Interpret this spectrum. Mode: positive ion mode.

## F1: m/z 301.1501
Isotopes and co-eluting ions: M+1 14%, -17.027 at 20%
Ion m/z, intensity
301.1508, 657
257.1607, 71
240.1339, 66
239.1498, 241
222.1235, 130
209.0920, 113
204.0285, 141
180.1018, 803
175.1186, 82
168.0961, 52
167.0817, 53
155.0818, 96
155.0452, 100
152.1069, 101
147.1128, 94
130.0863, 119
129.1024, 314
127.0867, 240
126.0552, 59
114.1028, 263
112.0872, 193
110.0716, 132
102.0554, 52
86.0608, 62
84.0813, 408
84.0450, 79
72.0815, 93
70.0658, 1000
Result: Likely formula C12H20N4O5 ([M+H]+, ion C12H21N4O5+). Retention time: 650 s. CE 35.
Chance of each structure for C12H20N4O5 [M+H]+: 0.13 Gly-Pro-Gln, NCC(=O)N1CCCC1C(=O)NC(CCC(N)=O)C(=O)O; 0.87 other
Peak assignments: 70.0658 = C4H8N+; 72.0815 = C4H10N+; 84.0450 = C4H6NO+; 84.0813 = C5H10N+; 86.0608 = C4H8NO+; 102.0554 = C4H8NO2+; 110.0716 = C5H8N3+; 112.0872 = C5H10N3+; 114.1028 = C5H12N3+; 126.0552 = C6H8NO2+; 127.0867 = C6H11N2O+; 129.1024 = C6H13N2O+; 130.0863 = C6H12NO2+; 147.1128 = C6H15N2O2+; 152.1069 = C9H14NO+; 155.0452 = C6H7N2O3+; 155.0818 = C7H11N2O2+; 167.0817 = C8H11N2O2+; 175.1186 = C6H15N4O2+; 180.1018 = C10H14NO2+; 209.0920 = C10H13N2O3+ loss of C2H8N2O2; 222.1235 = C11H16N3O2+ loss of CH5NO3; 240.1339 = C11H18N3O3+ loss of CH3NO2; 257.1607 = C11H21N4O3+ loss of CO2; 301.1508 = C12H21N4O5+ (precursor)

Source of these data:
Organism or sample type: Bacteroides thetaiotaomicron
Instrument: Thermo Q-Exactive HF
Time: 24 h
Treatment: 13C-labelled inulin tracer
Strain: ATCC 29148
Method: HILIC-HRMS
Material: microbial cells
Project: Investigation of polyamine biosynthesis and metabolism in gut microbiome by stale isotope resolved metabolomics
